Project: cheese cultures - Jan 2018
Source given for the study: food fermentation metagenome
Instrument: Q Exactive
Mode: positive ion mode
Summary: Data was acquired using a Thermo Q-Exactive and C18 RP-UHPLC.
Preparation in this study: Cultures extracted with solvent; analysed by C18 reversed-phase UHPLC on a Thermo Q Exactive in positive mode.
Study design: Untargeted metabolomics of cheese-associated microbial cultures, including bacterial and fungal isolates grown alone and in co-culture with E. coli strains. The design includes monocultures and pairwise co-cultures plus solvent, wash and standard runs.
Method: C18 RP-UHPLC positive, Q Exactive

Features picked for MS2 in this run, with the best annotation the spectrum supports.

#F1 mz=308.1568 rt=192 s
Mz=69.0703 | ab=23
Mz=70.0654 | ab=73 | annotation=C4H8N+
Mz=72.0811 | ab=38 | annotation=C4H10N+
Mz=84.0445 | ab=57 | annotation=C4H6NO+
Mz=84.0809 | ab=99 | annotation=C5H10N+
Mz=86.0965 | ab=130 | annotation=C5H12N+
Mz=98.0211 | ab=27
Mz=102.0548 | ab=16
Mz=110.0713 | ab=28 | annotation=C5H8N3+ (C8H15NaO4 lost)
Mz=120.0810 | ab=38 | annotation=C8H10N+ (C5H13N2NaO4 lost)
Mz=129.1022 | ab=97 | annotation=C6H13N2O+ (C7H10NNaO3 lost)
Mz=130.0862 | ab=24
Mz=138.0526 | ab=252 | annotation=C5H9NNaO2+ (C8H14N2O2 lost)
Mz=147.1125 | ab=32 | annotation=C6H15N2O2+ (C7H8NNaO2 lost)
Mz=211.1054 | ab=700 | annotation=C8H16N2NaO3+ (C5H7NO lost)
Mz=212.1089 | ab=37
Mz=308.1577 | ab=999 | annotation=C13H23N3NaO4+ precursor
Result: C13H23N3NaO4+; most likely C13H23N3O4 as [M+Na]+. No structure assigned. Confidence 0.95.

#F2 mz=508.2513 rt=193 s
Mz=70.0655 | ab=78 | annotation=C4H8N+
Mz=72.0813 | ab=23
Mz=84.0445 | ab=20
Mz=86.0966 | ab=210 | annotation=C5H12N+
Mz=110.0714 | ab=999 | annotation=C5H8N3+
Mz=129.1023 | ab=30
Mz=156.0769 | ab=44 | annotation=C6H10N3O2+
Mz=173.1285 | ab=37
Mz=181.1085 | ab=21
Mz=209.1034 | ab=77 | annotation=C9H13N4O2+
Mz=227.1140 | ab=185 | annotation=C9H15N4O3+
Mz=391.2092 | ab=85 | annotation=C18H27N6O4+ (C4H7NO3 lost)
Mz=419.2040 | ab=75 | annotation=C19H27N6O5+ (C3H7NO2 lost)
Mz=508.2514 | ab=183 | annotation=C22H34N7O7+ precursor
Result: C22H34N7O7+; most likely C22H33N7O7 as [M+H]+. No structure assigned. Class: Polypeptides. Confidence 0.96.
Possible structures for C22H33N7O7 [M+H]+ (probability): CCC(C)C(NC(=O)CNC(=O)C1CCC(=O)N1)C(=O)NC(Cc1cnc[nH]1)C(=O)NC(C)C(=O)O (in silico), p=0.21; not listed, p=0.79

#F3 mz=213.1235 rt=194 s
Mz=70.0655 | ab=999 | annotation=C4H8N+ (C6H9NO3 lost)
Mz=71.0690 | ab=21
Mz=72.0811 | ab=37
Mz=86.0966 | ab=80 | annotation=C5H12N+ (C5H5NO3 lost)
Mz=116.0707 | ab=255 | annotation=C5H10NO2+ (C5H7NO lost)
Mz=149.9406 | ab=27
Mz=213.1236 | ab=320 | annotation=C10H17N2O3+ precursor
Result: C10H17N2O3+; most likely C10H16N2O3 as [M+H]+. No structure assigned. Class: Carboxylic acids and derivatives. Confidence 1.00.
Possible structures for C10H16N2O3 [M+H]+ (probability): Pro-Pro, O=C(O)C1CCCN1C(=O)C1CCCN1, p=0.36; not listed, p=0.64

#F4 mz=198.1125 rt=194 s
Mz=67.0545 | ab=70 | annotation=C5H7+ (C5H9NO3 lost)
Mz=70.0655 | ab=98 | annotation=C4H8N+ (C6H8O3 lost)
Mz=71.0495 | ab=736 | annotation=C4H7O+ (C6H9NO2 lost)
Mz=72.0810 | ab=120 | annotation=C4H10N+ (C6H6O3 lost)
Mz=74.0967 | ab=100 | annotation=C4H12N+ (C6H4O3 lost)
Mz=84.0445 | ab=95 | annotation=C4H6NO+ (C6H10O2 lost)
Mz=86.0602 | ab=274 | annotation=C4H8NO+ (C6H8O2 lost)
Mz=86.0966 | ab=98 | annotation=C5H12N+ (C5H4O3 lost)
Mz=95.0493 | ab=71 | annotation=C6H7O+ (C4H9NO2 lost)
Mz=100.0758 | ab=42 | annotation=C5H10NO+ (C5H6O2 lost)
Mz=104.0709 | ab=76 | annotation=C4H10NO2+ (C6H6O lost)
Mz=110.0599 | ab=38 | annotation=C6H8NO+ (C4H8O2 lost)
Mz=113.0598 | ab=143 | annotation=C6H9O2+ (C4H7NO lost)
Mz=115.9641 | ab=43
Mz=128.0706 | ab=952 | annotation=C6H10NO2+ (C4H6O lost)
Mz=169.1337 | ab=36
Mz=174.9853 | ab=146
Mz=198.1126 | ab=999 | annotation=C10H16NO3+ precursor
Result: Composition C10H16NO3+; not identified further. Confidence 1.00.

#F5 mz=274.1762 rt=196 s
Mz=70.0654 | ab=47 | annotation=C4H8N+
Mz=72.0811 | ab=23
Mz=83.0606 | ab=592 | annotation=C4H7N2+ (C8H17NO4 lost)
Mz=84.0446 | ab=412 | annotation=C4H6NO+ (C8H18N2O3 lost)
Mz=84.0809 | ab=26
Mz=86.0966 | ab=628 | annotation=C5H12N+ (C7H12N2O4 lost)
Mz=101.0711 | ab=79 | annotation=C4H9N2O+ (C8H15NO3 lost)
Mz=129.0660 | ab=67 | annotation=C5H9N2O2+ (C7H15NO2 lost)
Mz=129.1022 | ab=22
Mz=141.0659 | ab=62 | annotation=C6H9N2O2+ (C6H15NO2 lost)
Mz=146.1176 | ab=547 | annotation=C7H16NO2+ (C5H8N2O2 lost)
Mz=196.1445 | ab=247 | annotation=C10H18N3O+ (C2H6O3 lost)
Mz=197.1286 | ab=746 | annotation=C10H17N2O2+ (C2H7NO2 lost)
Mz=198.1317 | ab=32
Mz=225.1237 | ab=122 | annotation=C11H17N2O3+ (CH7NO lost)
Mz=256.1656 | ab=999 | annotation=C12H22N3O3+ (H2O lost)
Mz=257.1485 | ab=342 | annotation=C12H21N2O4+ (NH3 lost)
Result: C12H24N3O4+; most likely C12H23N3O4 as [M+H]+. No structure assigned. Class: Carboxylic acids and derivatives. Confidence 1.00.
Possible structures for C12H23N3O4 [M+H]+ (probability): COC(=O)C(CC(C)C)NC(=O)C(N)CCC(N)=O (in silico), p=0.18; not listed, p=0.82

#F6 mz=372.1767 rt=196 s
Mz=56.0500 | ab=25
Mz=70.0655 | ab=208 | annotation=C4H8N+
Mz=72.0811 | ab=61 | annotation=C4H10N+
Mz=84.0445 | ab=478 | annotation=C4H6NO+
Mz=84.0810 | ab=80 | annotation=C5H10N+
Mz=86.0966 | ab=548 | annotation=C5H12N+
Mz=102.0551 | ab=511 | annotation=C4H8NO2+
Mz=110.0715 | ab=64 | annotation=C5H8N3+
Mz=116.0707 | ab=89 | annotation=C5H10NO2+
Mz=129.0658 | ab=75 | annotation=C5H9N2O2+
Mz=129.1024 | ab=123 | annotation=C6H13N2O+
Mz=130.0500 | ab=424 | annotation=C5H8NO3+
Mz=141.0659 | ab=67 | annotation=C6H9N2O2+
Mz=148.0605 | ab=999 | annotation=C5H10NO4+
Mz=149.0640 | ab=27
Mz=197.1285 | ab=620 | annotation=C10H17N2O2+ (C6H9NO5 lost)
Mz=198.1330 | ab=32
Mz=225.1235 | ab=88 | annotation=C11H17N2O3+ (C5H9NO4 lost)
Result: C16H26N3O7+; most likely C16H25N3O7 as [M+H]+. No structure assigned. Class: Polypeptides. Confidence 0.93.
Possible structures (probability): CC(C)CC(NC(=O)C1CCC(=O)N1)C(=O)NC(CCC(=O)O)C(=O)O as [M+H]+ (in silico), p=0.15; Glu-Leu-Glu, CC(C)CC(NC(=O)C(N)CCC(=O)O)C(=O)NC(CCC(=O)O)C(=O)O as [M+H-H2O]+, p=0.10; not listed, p=0.75

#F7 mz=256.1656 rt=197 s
Mz=56.0500 | ab=20
Mz=70.0655 | ab=63 | annotation=C4H8N+ (C8H14N2O3 lost)
Mz=83.0606 | ab=999 | annotation=C4H7N2+ (C8H15NO3 lost)
Mz=84.0446 | ab=155 | annotation=C4H6NO+ (C8H16N2O2 lost)
Mz=84.0809 | ab=54 | annotation=C5H10N+ (C7H12N2O3 lost)
Mz=86.0965 | ab=300 | annotation=C5H12N+ (C7H10N2O3 lost)
Mz=129.0659 | ab=25
Mz=129.1021 | ab=24
Mz=146.1176 | ab=174 | annotation=C7H16NO2+ (C5H6N2O lost)
Mz=196.1445 | ab=337 | annotation=C10H18N3O+ (C2H4O2 lost)
Mz=197.1287 | ab=176 | annotation=C10H17N2O2+ (C2H5NO lost)
Mz=232.9283 | ab=22
Mz=256.1656 | ab=768 | annotation=C12H22N3O3+ precursor
Result: Tentative composition C12H22N3O3+. Another ion of the same compound would help confirm this. Confidence 0.85.

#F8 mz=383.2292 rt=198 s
Mz=70.0654 | ab=999 | annotation=C4H8N+
Mz=71.0688 | ab=24
Mz=86.0965 | ab=50 | annotation=C5H12N+
Mz=127.0866 | ab=323 | annotation=C6H11N2O+
Mz=155.0815 | ab=445 | annotation=C7H11N2O2+
Mz=183.1492 | ab=67 | annotation=C10H19N2O+
Mz=229.1547 | ab=888 | annotation=C11H21N2O3+ (C7H10N2O2 lost)
Mz=230.1580 | ab=58
Mz=240.1704 | ab=21
Mz=252.1342 | ab=32
Mz=270.1440 | ab=31
Mz=286.1758 | ab=204 | annotation=C13H24N3O4+ (C5H7NO lost)
Mz=337.2230 | ab=37
Mz=383.2295 | ab=204 | annotation=C18H31N4O5+ precursor
Result: C18H31N4O5+; most likely C18H30N4O5 as [M+H]+. No structure assigned. Class: Polypeptides. Confidence 1.00.
Possible structures for C18H30N4O5 [M+H]+ (probability): CCC(C)C(NC(=O)C1CCCN1C(=O)CNC(=O)C1CCCN1)C(=O)O (in silico), p=0.13; CC(C)CC(NC(=O)C1CCCN1C(=O)CNC(=O)C1CCCN1)C(=O)O (in silico), p=0.05; not listed, p=0.82

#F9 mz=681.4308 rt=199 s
Mz=70.0655 | ab=999 | annotation=C4H8N+
Mz=72.0811 | ab=213 | annotation=C4H10N+
Mz=84.0809 | ab=160 | annotation=C5H10N+
Mz=86.0965 | ab=116 | annotation=C5H12N+
Mz=115.0866 | ab=212 | annotation=C5H11N2O+
Mz=129.1022 | ab=209 | annotation=C6H13N2O+
Mz=169.1336 | ab=78 | annotation=C9H17N2O+
Mz=183.1492 | ab=269 | annotation=C10H19N2O+
Mz=198.1238 | ab=143 | annotation=C9H16N3O2+
Mz=211.1443 | ab=260 | annotation=C11H19N2O2+
Mz=226.1187 | ab=469 | annotation=C10H16N3O3+
Mz=244.1290 | ab=64 | annotation=C10H18N3O4+
Mz=257.1607 | ab=100 | annotation=C11H21N4O3+
Mz=258.1446 | ab=172 | annotation=C11H20N3O4+
Mz=275.1713 | ab=59 | annotation=C11H23N4O4+
Mz=337.1871 | ab=85
Mz=372.2243 | ab=488 | annotation=C16H30N5O5+
Mz=681.4288 | ab=73 | annotation=C32H57N8O8+ precursor
Result: C32H57N8O8+; most likely C32H56N8O8 as [M+H]+. No structure assigned. Confidence 0.98.
Possible structures for C32H56N8O8 [M+H]+ (probability): CC(C)CC(N)C(=O)N1CCCC1C(=O)NC(C(=O)N1CCCC1C(=O)NC(CCC(N)=O)C(=O)NC(CCCCN)C(=O)O)C(C)C, p=0.08; CCC(C)C(NC(=O)C1CCCN1C(=O)C(N)C(C)C)C(=O)N1CCCC1C(=O)NC(CCC(N)=O)C(=O)NC(CCCCN)C(=O)O (in silico), p=0.03; not listed, p=0.89

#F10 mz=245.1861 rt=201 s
Mz=69.0702 | ab=47 | annotation=C5H9+ (C7H16N2O3 lost)
Mz=70.0654 | ab=985 | annotation=C4H8N+ (C8H17NO3 lost)
Mz=71.0687 | ab=36
Mz=72.0811 | ab=75 | annotation=C4H10N+ (C8H15NO3 lost)
Mz=84.0809 | ab=193 | annotation=C5H10N+ (C7H15NO3 lost)
Mz=86.0965 | ab=999 | annotation=C5H12N+ (C7H13NO3 lost)
Mz=87.0997 | ab=26
Mz=91.0542 | ab=62 | annotation=C7H7+ (C5H18N2O3 lost)
Mz=107.0491 | ab=55 | annotation=C7H7O+ (C5H18N2O2 lost)
Mz=116.0706 | ab=210 | annotation=C5H10NO2+ (C7H15NO lost)
Mz=119.0492 | ab=478 | annotation=C8H7O+ (C4H18N2O2 lost)
Mz=120.0525 | ab=38
Mz=120.0808 | ab=44 | annotation=C8H10N+ (C4H15NO3 lost)
Mz=129.1022 | ab=416 | annotation=C6H13N2O+ (C6H12O2 lost)
Mz=147.0440 | ab=257
Mz=183.1490 | ab=35
Mz=228.1707 | ab=46
Mz=245.1855 | ab=33 | annotation=C12H25N2O3+ precursor
Result: C12H25N2O3+; most likely C12H24N2O3 as [M+H]+. No structure assigned. Class: Carboxylic acids and derivatives. Confidence 0.95.
Possible structures for C12H24N2O3 [M+H]+ (probability): H-Leu-Ile-OH, CCC(C)C(NC(=O)C(N)CC(C)C)C(=O)O, p=0.06; Isoleucylisoleucine, CCC(C)C(N)C(=O)NC(C(=O)O)C(C)CC, p=0.05; H-Ile-Leu-OH, CCC(C)C(N)C(=O)NC(CC(C)C)C(=O)O, p=0.03; not listed, p=0.86

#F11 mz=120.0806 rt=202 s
Mz=56.0501 | ab=10
Mz=60.9869 | ab=6
Mz=65.0389 | ab=8
Mz=74.0603 | ab=6
Mz=78.9972 | ab=16
Mz=84.9598 | ab=20
Mz=87.0442 | ab=9
Mz=91.0543 | ab=85 | annotation=C7H7+ (CH3N lost)
Mz=92.0576 | ab=14
Mz=93.0699 | ab=80 | annotation=C7H9+ (HCN lost)
Mz=97.0076 | ab=91
Mz=102.0130 | ab=10
Mz=102.0550 | ab=9
Mz=103.0542 | ab=247 | annotation=C8H7+ (NH3 lost)
Mz=104.0574 | ab=10
Mz=118.0651 | ab=6
Mz=120.0808 | ab=999 | annotation=C8H10N+ precursor
Result: Composition C8H10N+; not identified further. May be an in-source fragment. Confidence 1.00.

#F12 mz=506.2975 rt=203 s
Mz=72.0810 | ab=133 | annotation=C4H10N+
Mz=84.0809 | ab=249 | annotation=C5H10N+
Mz=116.0706 | ab=218 | annotation=C5H10NO2+
Mz=129.1022 | ab=999 | annotation=C6H13N2O+
Mz=136.0757 | ab=194 | annotation=C8H10NO+
Mz=183.1491 | ab=40
Mz=210.1600 | ab=62 | annotation=C11H20N3O+
Mz=215.1391 | ab=171 | annotation=C10H19N2O3+
Mz=227.1391 | ab=55 | annotation=C11H19N2O3+
Mz=247.1439 | ab=53 | annotation=C14H19N2O2+
Mz=256.1654 | ab=259 | annotation=C12H22N3O3+
Mz=275.1387 | ab=44 | annotation=C15H19N2O3+
Mz=292.1652 | ab=459 | annotation=C15H22N3O3+
Mz=293.1687 | ab=39
Mz=373.2234 | ab=80 | annotation=C20H29N4O3+ (C5H11NO3 lost)
Mz=391.2340 | ab=353 | annotation=C20H31N4O4+ (C5H9NO2 lost)
Mz=392.2375 | ab=43
Mz=506.2972 | ab=33 | annotation=C25H40N5O6+ precursor
Result: C25H40N5O6+; most likely C25H39N5O6 as [M+H]+. No structure assigned. Confidence 0.99.
Possible structures for C25H39N5O6 [M+H]+ (probability): CC(C)C(NC(=O)C(CCCCN)NC(=O)C(N)Cc1ccc(O)cc1)C(=O)N1CCCC1C(=O)O (in silico), p=0.22; not listed, p=0.78
